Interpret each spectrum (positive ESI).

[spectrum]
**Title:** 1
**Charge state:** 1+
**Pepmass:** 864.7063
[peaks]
91.0539 / 27 C7H7+
93.0695 / 26 C7H9+
95.0852 / 53 C7H11+
105.0696 / 19 C8H9+
107.0853 / 20 C8H11+
109.1010 / 41 C8H13+
119.0854 / 25 C9H11+
121.1011 / 33 C9H13+
123.1168 / 19 C9H15+
131.0854 / 23 C10H11+
133.1010 / 23 C10H13+
135.1168 / 23 C10H15+
147.1168 / 18 C11H15+
315.1932 / 35
316.1965 / 20
519.4404 / 100 C33H59O4+
520.4430 / 38
567.4407 / 19 C37H59O4+
Interpretation: triacylglycerol; TG 52:8; C55H90O6; [M+NH4]+. tR 1537 s.

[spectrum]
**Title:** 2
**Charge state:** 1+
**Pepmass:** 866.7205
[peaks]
93.0697 / 17 C7H9+
95.0852 / 31 C7H11+
107.0852 / 16 C8H11+
109.1010 / 18 C8H13+
119.0853 / 15 C9H11+
121.1011 / 33 C9H13+
133.1012 / 17 C10H13+
135.1170 / 27 C10H15+
149.1322 / 18 C11H17+
161.1324 / 17 C12H17+
163.1478 / 17 C12H19+
261.2209 / 21 C18H29O+
569.4560 / 43 C37H61O4+
571.4724 / 100 C37H63O4+
595.4719 / 31 C39H63O4+
597.4872 / 19 C39H65O4+
850.6041 / 77
852.5817 / 23
Interpretation: Level 3: TG 52:7 | C55H92O6 | [M+NH4]+. Only the total of carbons and double bonds is known. tR 1544 s.

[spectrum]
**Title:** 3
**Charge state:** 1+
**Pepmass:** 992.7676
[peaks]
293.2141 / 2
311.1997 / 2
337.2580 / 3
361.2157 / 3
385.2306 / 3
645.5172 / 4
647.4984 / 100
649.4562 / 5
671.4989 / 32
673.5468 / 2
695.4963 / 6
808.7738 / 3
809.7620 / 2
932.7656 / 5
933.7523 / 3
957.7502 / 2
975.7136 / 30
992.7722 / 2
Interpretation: Level 3: TG 62:14 | C65H98O6 | [M+NH4]+. Sum composition; the individual chains are not resolved. tR 1560 s.

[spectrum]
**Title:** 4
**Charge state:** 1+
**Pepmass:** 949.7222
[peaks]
95.0853 / 3 C7H11+
337.2741 / 4 C21H37O3+
351.2299 / 6 C22H32NaO2+
599.5036 / 11 C39H67O4+
600.5081 / 3
621.4859 / 14
622.4893 / 4
623.5041 / 6 C41H67O4+
645.4860 / 18
646.4898 / 6
647.5029 / 7
648.5082 / 2
649.5194 / 3
667.4704 / 5
669.4856 / 20
670.4893 / 7
671.5012 / 7
949.7258 / 100 C61H98NaO6+ (precursor)
Interpretation: Tentative composition C61H98NaO6+. tR 1581 s.

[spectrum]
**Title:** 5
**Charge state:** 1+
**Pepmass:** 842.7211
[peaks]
93.0695 / 21 C7H9+
95.0852 / 49 C7H11+
109.1010 / 36 C8H13+
119.0854 / 24 C9H11+
121.1010 / 38 C9H13+
123.1167 / 28 C9H15+
133.1011 / 22 C10H13+
135.1168 / 30 C10H15+
203.1794 / 24 C15H23+
311.2580 / 19 C19H35O3+
313.2739 / 20 C19H37O3+
521.4562 / 100 C33H61O4+
543.4400 / 21 C35H59O4+
545.4562 / 30 C35H61O4+
549.4868 / 42 C35H65O4+
569.4562 / 42 C37H61O4+
571.4719 / 31 C37H63O4+
575.5031 / 82 C37H67O4+
Interpretation: [M+NH4]+ of TG 50:5, C53H92O6 (rule-based lipid annotation). Sum composition; the individual chains are not resolved. tR 1584 s.

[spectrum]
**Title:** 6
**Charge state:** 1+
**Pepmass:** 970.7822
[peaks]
91.0538 / 100 C7H7+
93.0695 / 58 C7H9+
95.0851 / 75 C7H11+
105.0696 / 71 C8H9+
109.1009 / 47 C8H13+
117.0696 / 61 C9H9+
119.0853 / 82 C9H11+
121.1009 / 58 C9H13+
131.0854 / 76 C10H11+
133.1010 / 70 C10H13+
135.1168 / 45 C10H15+
145.1010 / 51 C11H13+
203.1793 / 51 C15H23+
339.2890 / 91 C21H39O3+
625.5179 / 63 C41H69O4+
626.5226 / 65
649.5180 / 43 C43H69O4+
650.5219 / 47
Interpretation: Ion C63H104NO6+, likely [M+NH4]+ of C63H100O6; structure open. Class: Glycerolipids. Confidence 0.99. tR 1597 s.

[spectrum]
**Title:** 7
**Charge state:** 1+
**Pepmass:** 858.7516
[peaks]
95.0852 / 18 C7H11+
97.1008 / 4 C7H13+
107.0854 / 4 C8H11+
109.1010 / 12 C8H13+
121.1010 / 9 C9H13+
123.1167 / 9 C9H15+
135.1168 / 9 C10H15+
137.1324 / 6 C10H17+
149.1323 / 6 C11H17+
225.2210 / 4 C15H29O+
245.2264 / 5 C18H29+
263.2368 / 16 C18H31O+
559.4713 / 8 C36H63O4+
561.4875 / 100 C36H65O4+
573.4871 / 21 C37H65O4+
587.5027 / 24 C38H67O4+
599.5028 / 38 C39H67O4+
601.5182 / 4 C39H69O4+
Interpretation: triacylglycerol; TG 51:4; C54H96O6; [M+NH4]+. tR 1608 s.

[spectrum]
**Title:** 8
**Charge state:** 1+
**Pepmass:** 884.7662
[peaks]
585.6980 / 9
586.9775 / 4
587.5814 / 56
588.4481 / 8
589.4658 / 10
590.5337 / 1
597.5639 / 5
599.5100 / 45
600.4491 / 6
601.4664 / 5
613.5135 / 1
849.7275 / 8
850.7256 / 2
867.7689 / 100 C56H101NO5+•
868.5632 / 18
Interpretation: The ion is C56H102NO6+. Class: Glycerolipids. Confidence 0.96. tR 1611 s.

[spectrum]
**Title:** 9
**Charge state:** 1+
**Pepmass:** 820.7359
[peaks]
263.2637 / 1
285.2925 / 1
519.5371 / 2
521.5272 / 49 C35H69O2+
523.4580 / 100
524.1279 / 2
547.4911 / 86 C32H67O6+
549.4763 / 37 C34H63NO4+•
575.4984 / 68
577.5247 / 9
603.5475 / 9
785.7369 / 3
803.7369 / 16 C51H97NO5+•
Interpretation: The ion is C51H98NO6+. Class: Glycerolipids. Confidence 0.92. tR 1623 s.

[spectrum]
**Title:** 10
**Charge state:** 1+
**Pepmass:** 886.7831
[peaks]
93.0696 / 5 C7H9+
95.0852 / 22 C7H11+
97.1009 / 8 C7H13+
107.0854 / 5 C8H11+
109.1010 / 15 C8H13+
121.1010 / 14 C9H13+
123.1167 / 10 C9H15+
135.1168 / 13 C10H15+
137.1324 / 6 C10H17+
149.1324 / 8 C11H17+
245.2262 / 5 C18H29+
251.2370 / 9 C17H31O+
263.2368 / 15 C18H31O+
265.2524 / 10 C18H33O+
587.5029 / 59 C38H67O4+
589.5190 / 100 C38H69O4+
599.5029 / 24 C39H67O4+
601.5187 / 56 C39H69O4+
Interpretation: [M+NH4]+ of TG 53:4, C56H100O6 (rule-based lipid annotation). Only the total of carbons and double bonds is known. tR 1636 s.

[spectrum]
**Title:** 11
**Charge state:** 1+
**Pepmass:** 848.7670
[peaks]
313.2994 / 1
547.5130 / 2
549.5493 / 45
551.5036 / 65 C35H67O4+
575.5136 / 100
576.2020 / 2
577.4813 / 26 C36H65O5+
603.5557 / 10 C36H75O6+
813.8499 / 2
831.7974 / 11
Interpretation: The ion is C53H102NO6+. Class: Glycerolipids. Confidence 1.00. tR 1655 s.

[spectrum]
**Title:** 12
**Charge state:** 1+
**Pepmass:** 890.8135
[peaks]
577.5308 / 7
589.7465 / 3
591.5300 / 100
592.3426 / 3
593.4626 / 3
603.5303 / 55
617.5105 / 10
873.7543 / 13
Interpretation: [M+NH4]+ of TG 53:2, C56H104O6 (rule-based lipid annotation). tR 1688 s.

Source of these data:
Organism or sample type: Homo sapiens
Method: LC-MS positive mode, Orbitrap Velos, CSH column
Extract: modified Folch chloroform/methanol
Material: plasma
Project: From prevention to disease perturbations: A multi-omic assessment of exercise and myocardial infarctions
